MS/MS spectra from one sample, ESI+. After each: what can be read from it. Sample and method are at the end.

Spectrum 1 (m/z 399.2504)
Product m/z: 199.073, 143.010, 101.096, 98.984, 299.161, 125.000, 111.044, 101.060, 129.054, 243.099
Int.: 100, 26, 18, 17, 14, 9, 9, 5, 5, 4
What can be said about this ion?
[M+H]+ of C18H39O7P. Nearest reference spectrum Tri(butoxyethyl)phosphate, C(COCCCC)OP(=O)(OCCOCCCC)OCCOCCCC; the fit is partial, so an isomer is as likely. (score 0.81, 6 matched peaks). It comes off at 767 s.
Annotated peaks: 299.161 C12H28O6P+ | 243.099 C8H20O6P+ | 199.073 C6H16O5P+ | 143.010 C2H8O5P+ | 125.000 C2H6O4P+

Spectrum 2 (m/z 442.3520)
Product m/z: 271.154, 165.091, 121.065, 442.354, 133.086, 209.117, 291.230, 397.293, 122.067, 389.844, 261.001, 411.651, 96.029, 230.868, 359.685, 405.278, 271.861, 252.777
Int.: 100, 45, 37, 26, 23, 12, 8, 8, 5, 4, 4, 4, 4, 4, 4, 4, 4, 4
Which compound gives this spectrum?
C25H48NO5+; most likely C25H44O5 as [M+NH4]+. No structure assigned. (p = 0.91). It comes off at 1006 s.
Annotated peaks: 442.354 C25H48NO5+ (precursor) | 397.293 C23H41O5+ (C2H7N lost) | 271.154 C14H23O5+ | 209.117 C12H17O3+ | 165.091 C10H13O2+ | 121.065 C8H9O+

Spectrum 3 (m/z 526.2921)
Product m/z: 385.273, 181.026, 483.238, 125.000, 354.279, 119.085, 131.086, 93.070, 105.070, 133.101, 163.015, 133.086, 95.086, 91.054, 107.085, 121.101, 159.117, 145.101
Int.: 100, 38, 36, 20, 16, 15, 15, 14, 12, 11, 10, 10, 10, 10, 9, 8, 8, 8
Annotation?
Ion formula C27H45NO7P+; adduct and structure open. Likely class: Glycerophospholipids. (p = 1.00). It comes off at 926 s.
Annotated peaks: 483.238 C24H38NO7P+• | 385.273 C25H37O3+ | 354.279 C24H36NO+ | 181.026 C5H10O5P+ | 163.015 C5H8O4P+ | 159.117 C12H15+ | 145.101 C11H13+ | 133.101 C10H13+ | 131.086 C10H11+ | 125.000 C2H6O4P+ | 121.101 C9H13+ | 119.085 C9H11+ | 107.085 C8H11+ | 105.070 C8H9+ | 95.086 C7H11+ | 93.070 C7H9+ | 91.054 C7H7+

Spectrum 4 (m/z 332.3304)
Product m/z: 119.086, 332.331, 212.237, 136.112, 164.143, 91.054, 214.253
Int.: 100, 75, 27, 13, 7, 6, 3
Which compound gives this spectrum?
Ion formula C23H42N+; adduct and structure open. (p = 1.00). It comes off at 845 s.
Annotated peaks: 332.331 C23H42N+ (precursor) | 212.237 C14H30N+ | 164.143 C11H18N+ | 136.112 C9H14N+ | 119.086 C9H11+ | 91.054 C7H7+

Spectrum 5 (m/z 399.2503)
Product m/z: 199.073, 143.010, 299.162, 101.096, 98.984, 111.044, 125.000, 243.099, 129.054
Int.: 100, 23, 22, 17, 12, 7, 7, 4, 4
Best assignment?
Tentative: Tri(butoxyethyl)phosphate (C18H39O7P, [M+H]+), CCCCOCCOP(=O)(OCCOCCCC)OCCOCCCC, or a close isomer. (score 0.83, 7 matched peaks). It comes off at 695 s.
Annotated peaks: 299.162 C12H28O6P+ | 243.099 C8H20O6P+ | 199.073 C6H16O5P+ | 143.010 C2H8O5P+ | 125.000 C2H6O4P+ | 101.096 C6H13O+ | 98.984 H4O4P+

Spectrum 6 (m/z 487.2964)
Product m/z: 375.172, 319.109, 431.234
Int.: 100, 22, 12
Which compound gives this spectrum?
C29H44O4P+; most likely C29H43O4P as [M+H]+. No structure assigned. Likely class: Organic phosphoric acids and derivatives. (p = 0.94). It comes off at 722 s.
Chance of each structure for C29H43O4P [M+H]+: CC(C)(C)c1cc2c(c(C(C)(C)C)c1)OP(=O)(O)Oc1c(cc(C(C)(C)C)cc1C(C)(C)C)C2 (52%) | CC(C)(C)c1ccc2c(C(C)(C)C)c1Cc1c(C(C)(C)C)ccc(c1C(C)(C)C)OP(=O)(O)O2 (4%) | COP1(=O)Oc2c(cc(C(C)(C)C)cc2C(C)(C)C)-c2cc(C(C)(C)C)cc(C(C)(C)C)c2O1 (4%) | CC(C)(C)c1cc2c(c(C(C)(C)C)c1)Cc1c(cc(C(C)(C)C)cc1C(C)(C)C)OP(=O)(O)O2 (4%) | not listed (36%)
Annotated peaks: 431.234 C25H36O4P+ (C4H8 lost) | 375.172 C21H28O4P+ | 319.109 C17H20O4P+

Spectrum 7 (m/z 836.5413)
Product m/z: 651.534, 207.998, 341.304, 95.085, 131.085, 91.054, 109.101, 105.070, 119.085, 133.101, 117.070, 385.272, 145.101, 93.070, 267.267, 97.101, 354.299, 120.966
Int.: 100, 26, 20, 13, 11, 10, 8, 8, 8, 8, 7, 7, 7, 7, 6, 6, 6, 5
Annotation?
PS 40:6, C46H78NO10P, [M+H]+; phosphatidylserine by its class-specific fragments. It comes off at 612 s.
Annotated peaks: 354.299 C21H40NO3+ | 341.304 C21H41O3+ | 267.267 C18H35O+ | 145.101 C11H13+ | 133.101 C10H13+ | 131.085 C10H11+ | 119.085 C9H11+ | 117.070 C9H9+ | 109.101 C8H13+ | 105.070 C8H9+ | 97.101 C7H13+ | 95.085 C7H11+ | 93.070 C7H9+ | 91.054 C7H7+

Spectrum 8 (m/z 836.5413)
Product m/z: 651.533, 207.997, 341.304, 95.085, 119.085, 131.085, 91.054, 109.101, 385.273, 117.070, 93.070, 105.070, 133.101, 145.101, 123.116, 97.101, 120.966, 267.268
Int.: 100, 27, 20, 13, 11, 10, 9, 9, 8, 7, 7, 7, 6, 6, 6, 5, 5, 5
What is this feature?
Lipid: PS 40:6 (C46H78NO10P, [M+H]+). It comes off at 676 s.
Annotated peaks: 385.273 C25H37O3+ | 341.304 C21H41O3+ | 267.268 C18H35O+ | 145.101 C11H13+ | 133.101 C10H13+ | 131.085 C10H11+ | 123.116 C9H15+ | 119.085 C9H11+ | 117.070 C9H9+ | 109.101 C8H13+ | 105.070 C8H9+ | 97.101 C7H13+ | 95.085 C7H11+ | 93.070 C7H9+ | 91.054 C7H7+

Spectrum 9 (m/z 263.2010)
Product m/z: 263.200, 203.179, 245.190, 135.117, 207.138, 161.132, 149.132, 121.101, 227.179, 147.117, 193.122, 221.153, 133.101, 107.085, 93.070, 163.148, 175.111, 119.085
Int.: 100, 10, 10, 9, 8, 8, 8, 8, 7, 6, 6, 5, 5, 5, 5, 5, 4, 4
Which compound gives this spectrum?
Ion formula C17H27O2+; adduct and structure open. (p = 1.00). It comes off at 340 s.
Annotated peaks: 263.200 C17H27O2+ (precursor) | 245.190 C17H25O+ (H2O lost) | 227.179 C17H23+ (2 H2O lost) | 221.153 C14H21O2+ (C3H6 lost) | 207.138 C13H19O2+ (C4H8 lost) | 203.179 C15H23+ (C2H4O2 lost) | 193.122 C12H17O2+ (C5H10 lost) | 175.111 C12H15O+ (C5H12O lost) | 163.148 C12H19+ | 161.132 C12H17+ | 149.132 C11H17+ | 147.117 C11H15+ | 135.117 C10H15+ | 133.101 C10H13+ | 121.101 C9H13+ | 119.085 C9H11+ | 107.085 C8H11+ | 93.070 C7H9+

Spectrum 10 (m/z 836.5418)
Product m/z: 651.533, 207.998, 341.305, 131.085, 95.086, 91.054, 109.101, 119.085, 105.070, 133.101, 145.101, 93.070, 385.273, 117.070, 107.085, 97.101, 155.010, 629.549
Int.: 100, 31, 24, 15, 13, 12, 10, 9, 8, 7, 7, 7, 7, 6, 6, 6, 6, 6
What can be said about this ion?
Fragments are those of a phosphatidylserine. Mass fits PS 40:6, C46H78NO10P, as [M+H]+. Only the total of carbons and double bonds is known. It comes off at 748 s.
Annotated peaks: 629.549 C41H73O4+ | 385.273 C25H37O3+ | 341.305 C21H41O3+ | 155.010 C3H8O5P+ | 145.101 C11H13+ | 133.101 C10H13+ | 131.085 C10H11+ | 119.085 C9H11+ | 117.070 C9H9+ | 109.101 C8H13+ | 107.085 C8H11+ | 105.070 C8H9+ | 97.101 C7H13+ | 95.086 C7H11+ | 93.070 C7H9+ | 91.054 C7H7+

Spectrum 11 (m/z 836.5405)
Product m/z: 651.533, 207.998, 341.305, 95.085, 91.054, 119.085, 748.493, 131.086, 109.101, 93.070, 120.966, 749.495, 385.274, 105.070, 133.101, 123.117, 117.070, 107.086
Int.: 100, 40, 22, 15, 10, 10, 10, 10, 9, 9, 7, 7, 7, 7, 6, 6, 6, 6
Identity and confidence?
Fragments are those of a phosphatidylserine. Mass fits PS 40:6, C46H78NO10P, as [M+H]+. Only the total of carbons and double bonds is known. It comes off at 1009 s.
Annotated peaks: 748.493 C42H71NO8P+ (C4H8O2 lost) | 385.274 C25H37O3+ | 341.305 C21H41O3+ | 133.101 C10H13+ | 131.086 C10H11+ | 123.117 C9H15+ | 119.085 C9H11+ | 117.070 C9H9+ | 109.101 C8H13+ | 107.086 C8H11+ | 105.070 C8H9+ | 95.085 C7H11+ | 93.070 C7H9+ | 91.054 C7H7+

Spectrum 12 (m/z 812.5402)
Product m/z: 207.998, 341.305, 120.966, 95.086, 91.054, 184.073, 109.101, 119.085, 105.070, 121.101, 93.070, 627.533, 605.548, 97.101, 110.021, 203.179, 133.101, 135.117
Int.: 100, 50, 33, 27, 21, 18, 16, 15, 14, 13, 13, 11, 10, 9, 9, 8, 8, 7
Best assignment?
Lipid PS 38:4 (C44H78NO10P, [M+H]+), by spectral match. It comes off at 1025 s.
Annotated peaks: 627.533 C41H71O4+ | 341.305 C21H41O3+ | 203.179 C15H23+ | 184.073 C5H15NO4P+ | 135.117 C10H15+ | 133.101 C10H13+ | 121.101 C9H13+ | 119.085 C9H11+ | 109.101 C8H13+ | 105.070 C8H9+ | 97.101 C7H13+ | 95.086 C7H11+ | 93.070 C7H9+ | 91.054 C7H7+

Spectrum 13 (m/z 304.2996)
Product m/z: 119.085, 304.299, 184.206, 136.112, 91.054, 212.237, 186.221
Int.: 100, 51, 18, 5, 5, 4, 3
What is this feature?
Ion formula C21H38N+; adduct and structure open. (p = 1.00). It comes off at 701 s.
Annotated peaks: 304.299 C21H38N+ (precursor) | 184.206 C12H26N+ | 136.112 C9H14N+ | 119.085 C9H11+ | 91.054 C7H7+

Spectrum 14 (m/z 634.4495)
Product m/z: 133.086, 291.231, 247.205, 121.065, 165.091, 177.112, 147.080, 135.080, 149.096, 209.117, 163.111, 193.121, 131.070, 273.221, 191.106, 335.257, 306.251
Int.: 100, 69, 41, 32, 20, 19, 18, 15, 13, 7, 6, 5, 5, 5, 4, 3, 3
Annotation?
[M+NH4]+ of C33H60O10: Nonoxynol-9, CCCCCCCCCc1ccc(OCCOCCOCCOCCOCCOCCOCCOCCOCCO)cc1, or an isomer much like it. Likely class: Phenol ethers. (p = 0.95). It comes off at 966 s.
Chance of each structure for C33H60O10 [M+NH4]+: Nonoxynol-9, CCCCCCCCCc1ccc(OCCOCCOCCOCCOCCOCCOCCOCCOCCO)cc1 (26%) | CCC(C)CCC(CC)c1ccc(OCCOCCOCCOCCOCCOCCOCCOCCOCCO)cc1 (7%) | CCC(C)CC(C)(CC)c1ccc(OCCOCCOCCOCCOCCOCCOCCOCCOCCO)cc1 (6%) | CCCCCCC(C)(C)c1ccc(OCCOCCOCCOCCOCCOCCOCCOCCOCCO)cc1 (5%) | not listed (56%)
Annotated peaks: 291.231 C19H31O2+ | 273.221 C19H29O+ | 247.205 C17H27O+ | 209.117 C12H17O3+ | 191.106 C12H15O2+ | 177.112 C8H17O4+ | 165.091 C10H13O2+ | 163.111 C11H15O+ | 149.096 C10H13O+ | 147.080 C10H11O+ | 135.080 C9H11O+ | 133.086 C6H13O3+ | 131.070 C6H11O3+ | 121.065 C8H9O+

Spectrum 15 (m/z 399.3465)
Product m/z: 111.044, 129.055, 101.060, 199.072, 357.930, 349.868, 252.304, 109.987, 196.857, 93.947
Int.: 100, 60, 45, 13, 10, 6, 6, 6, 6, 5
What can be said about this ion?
C24H47O4+; most likely C24H46O4 as [M+H]+. No structure assigned. (p = 0.96). It comes off at 55 s.
Chance of each structure for C24H46O4 [M+H]+: bis(7-methyloctyl) hexanedioate, CC(C)CCCCCCOC(=O)CCCCC(=O)OCCCCCCC(C)C (16%) | 6-octadecoxy-6-oxohexanoic acid, CCCCCCCCCCCCCCCCCCOC(=O)CCCCC(=O)O (4%) | not listed (80%)
Annotated peaks: 129.055 C6H9O3+ | 111.044 C6H7O2+ | 101.060 C5H9O2+

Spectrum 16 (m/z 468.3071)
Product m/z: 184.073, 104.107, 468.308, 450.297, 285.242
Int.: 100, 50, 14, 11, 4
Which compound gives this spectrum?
Fragments are those of a lysophosphatidylcholine. Mass fits LPC 14:0, C22H46NO7P, as [M+H]+. It comes off at 757 s.
Annotated peaks: 468.308 C22H47NO7P+ (precursor) | 450.297 C22H45NO6P+ (H2O lost) | 184.073 C5H15NO4P+ | 104.107 C5H14NO+

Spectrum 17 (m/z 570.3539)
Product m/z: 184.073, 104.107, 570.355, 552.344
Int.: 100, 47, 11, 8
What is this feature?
lysophosphatidylcholine; LPC 22:5; C30H52NO7P; [M+H]+. It comes off at 962 s.
Annotated peaks: 570.355 C30H53NO7P+ (precursor) | 552.344 C30H51NO6P+ (H2O lost) | 184.073 C5H15NO4P+ | 104.107 C5H14NO+

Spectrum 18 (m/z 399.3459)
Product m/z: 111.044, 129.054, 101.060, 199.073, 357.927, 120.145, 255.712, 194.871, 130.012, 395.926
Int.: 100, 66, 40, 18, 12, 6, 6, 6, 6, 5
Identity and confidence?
C24H47O4+; most likely C24H46O4 as [M+H]+. No structure assigned. Likely class: Fatty Acyls. (p = 0.96). It comes off at 122 s.
Chance of each structure for C24H46O4 [M+H]+: bis(7-methyloctyl) hexanedioate, CC(C)CCCCCCOC(=O)CCCCC(=O)OCCCCCCC(C)C (16%) | 6-octadecoxy-6-oxohexanoic acid, CCCCCCCCCCCCCCCCCCOC(=O)CCCCC(=O)O (4%) | not listed (80%)
Annotated peaks: 129.054 C6H9O3+ | 111.044 C6H7O2+ | 101.060 C5H9O2+

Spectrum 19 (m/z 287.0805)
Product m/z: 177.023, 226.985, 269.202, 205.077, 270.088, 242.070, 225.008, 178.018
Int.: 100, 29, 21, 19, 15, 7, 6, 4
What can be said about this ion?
Not annotated. It comes off at 77 s.

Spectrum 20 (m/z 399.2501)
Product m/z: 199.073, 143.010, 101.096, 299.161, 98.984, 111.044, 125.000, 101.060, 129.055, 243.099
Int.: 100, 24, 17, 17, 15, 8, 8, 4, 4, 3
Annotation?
Formula C18H39O7P, ion [M+H]+. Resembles Tri(butoxyethyl)phosphate (CCCCOCCOP(=O)(OCCOCCCC)OCCOCCCC) but not peak for peak; possibly an isomer. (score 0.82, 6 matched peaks). It comes off at 636 s.
Annotated peaks: 299.161 C12H28O6P+ | 243.099 C8H20O6P+ | 199.073 C6H16O5P+ | 143.010 C2H8O5P+ | 125.000 C2H6O4P+

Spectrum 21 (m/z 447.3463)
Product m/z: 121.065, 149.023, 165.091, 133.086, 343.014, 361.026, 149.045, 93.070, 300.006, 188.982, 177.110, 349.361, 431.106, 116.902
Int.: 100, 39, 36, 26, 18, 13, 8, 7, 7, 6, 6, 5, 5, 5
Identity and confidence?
Ion formula C28H47O4+; adduct and structure open. (p = 0.95). It comes off at 303 s.
Annotated peaks: 165.091 C10H13O2+ | 149.023 C8H5O3+ | 121.065 C8H9O+ | 93.070 C7H9+

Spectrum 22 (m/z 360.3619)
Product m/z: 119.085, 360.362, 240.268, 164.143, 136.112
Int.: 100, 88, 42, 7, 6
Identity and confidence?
Ion formula C25H46N+; adduct and structure open. (p = 1.00). It comes off at 1007 s.
Annotated peaks: 360.362 C25H46N+ (precursor) | 240.268 C16H34N+ | 164.143 C11H18N+ | 136.112 C9H14N+ | 119.085 C9H11+

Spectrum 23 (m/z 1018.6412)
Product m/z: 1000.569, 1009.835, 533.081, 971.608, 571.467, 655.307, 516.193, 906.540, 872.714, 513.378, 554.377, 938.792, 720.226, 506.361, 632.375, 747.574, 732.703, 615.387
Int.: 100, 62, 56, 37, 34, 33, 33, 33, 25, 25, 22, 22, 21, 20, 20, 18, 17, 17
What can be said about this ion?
No annotation. It comes off at 172 s.

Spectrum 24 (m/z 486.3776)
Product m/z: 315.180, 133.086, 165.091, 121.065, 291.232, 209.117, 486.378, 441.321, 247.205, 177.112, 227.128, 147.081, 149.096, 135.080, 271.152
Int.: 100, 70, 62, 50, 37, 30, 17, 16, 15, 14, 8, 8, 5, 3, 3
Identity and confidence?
C27H52NO6+; most likely C27H48O6 as [M+NH4]+. No structure assigned. (p = 0.97). It comes off at 987 s.
Annotated peaks: 486.378 C27H52NO6+ (precursor) | 441.321 C25H45O6+ (C2H7N lost) | 315.180 C16H27O6+ | 247.205 C17H27O+ | 227.128 C12H19O4+ | 209.117 C12H17O3+ | 165.091 C10H13O2+ | 149.096 C10H13O+ | 147.081 C10H11O+ | 121.065 C8H9O+

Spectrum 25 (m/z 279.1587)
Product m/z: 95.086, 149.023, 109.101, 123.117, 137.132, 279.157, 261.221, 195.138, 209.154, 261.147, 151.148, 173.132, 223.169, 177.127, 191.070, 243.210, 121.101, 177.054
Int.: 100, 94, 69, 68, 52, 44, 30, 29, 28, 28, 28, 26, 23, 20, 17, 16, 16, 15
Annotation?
Ion formula C16H23O4+; adduct and structure open. Likely class: Benzene and substituted derivatives. (p = 1.00). It comes off at 516 s.
Annotated peaks: 279.157 C16H23O4+ (precursor) | 261.147 C16H21O3+ (H2O lost) | 223.169 C14H23O2+ (C2O2 lost) | 209.154 C13H21O2+ (C3H2O2 lost) | 195.138 C12H19O2+ (C4H4O2 lost) | 191.070 C11H11O3+ (C5H12O lost) | 177.127 C12H17O+ | 177.054 C10H9O3+ | 173.132 C13H17+ | 151.148 C11H19+ | 149.023 C8H5O3+ | 137.132 C10H17+ | 123.117 C9H15+ | 121.101 C9H13+ | 109.101 C8H13+ | 95.086 C7H11+

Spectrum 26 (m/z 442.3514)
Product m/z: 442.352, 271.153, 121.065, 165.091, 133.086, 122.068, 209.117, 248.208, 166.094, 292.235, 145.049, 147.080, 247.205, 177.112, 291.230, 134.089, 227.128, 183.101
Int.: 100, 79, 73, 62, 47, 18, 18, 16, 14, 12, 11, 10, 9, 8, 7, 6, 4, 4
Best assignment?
C25H48NO5+; most likely C25H44O5 as [M+NH4]+. No structure assigned. (p = 0.92). It comes off at 930 s.
Annotated peaks: 442.352 C25H48NO5+ (precursor) | 271.153 C14H23O5+ | 227.128 C12H19O4+ | 209.117 C12H17O3+ | 183.101 C10H15O3+ | 165.091 C10H13O2+ | 147.080 C10H11O+ | 145.049 C6H9O4+ | 121.065 C8H9O+

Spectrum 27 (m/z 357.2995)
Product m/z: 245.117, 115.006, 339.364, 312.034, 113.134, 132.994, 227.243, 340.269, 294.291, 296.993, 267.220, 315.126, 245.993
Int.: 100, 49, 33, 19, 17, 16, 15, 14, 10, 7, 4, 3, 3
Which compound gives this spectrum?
No annotation. It comes off at 396 s.

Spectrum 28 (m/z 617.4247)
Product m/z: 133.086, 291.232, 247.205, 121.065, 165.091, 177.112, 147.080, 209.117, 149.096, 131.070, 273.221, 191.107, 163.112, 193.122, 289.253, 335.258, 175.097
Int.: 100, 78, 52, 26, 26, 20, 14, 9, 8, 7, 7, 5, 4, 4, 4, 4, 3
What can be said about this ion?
[M+H]+, C33H60O10, CCCCCCCCCc1ccc(OCCOCCOCCOCCOCCOCCOCCOCCOCCO)cc1, Nonoxynol-9 [level 2]. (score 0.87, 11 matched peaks). It comes off at 875 s.
Annotated peaks: 291.232 C19H31O2+ | 273.221 C19H29O+ | 247.205 C17H27O+ | 177.112 C8H17O4+ | 165.091 C10H13O2+ | 149.096 C10H13O+ | 147.080 C10H11O+ | 133.086 C6H13O3+ | 121.065 C8H9O+

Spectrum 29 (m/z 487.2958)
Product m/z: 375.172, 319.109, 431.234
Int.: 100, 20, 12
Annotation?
C29H44O4P+; most likely C29H43O4P as [M+H]+. No structure assigned. (p = 0.94). It comes off at 659 s.
Chance of each structure for C29H43O4P [M+H]+: CC(C)(C)c1cc2c(c(C(C)(C)C)c1)OP(=O)(O)Oc1c(cc(C(C)(C)C)cc1C(C)(C)C)C2 (52%) | CC(C)(C)c1ccc2c(C(C)(C)C)c1Cc1c(C(C)(C)C)ccc(c1C(C)(C)C)OP(=O)(O)O2 (4%) | COP1(=O)Oc2c(cc(C(C)(C)C)cc2C(C)(C)C)-c2cc(C(C)(C)C)cc(C(C)(C)C)c2O1 (4%) | CC(C)(C)c1cc2c(c(C(C)(C)C)c1)Cc1c(cc(C(C)(C)C)cc1C(C)(C)C)OP(=O)(O)O2 (4%) | not listed (36%)
Annotated peaks: 431.234 C25H36O4P+ (C4H8 lost) | 375.172 C21H28O4P+ | 319.109 C17H20O4P+

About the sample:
Source: Mus musculus
Instrument: LTQ Orbitrap Velos Pro
Method: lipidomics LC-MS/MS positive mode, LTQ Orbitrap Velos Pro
Material: lung
Time: 1 days
Project: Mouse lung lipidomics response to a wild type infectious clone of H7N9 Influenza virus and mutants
Keywords: omics, lipidomics, H7N9
MassIVE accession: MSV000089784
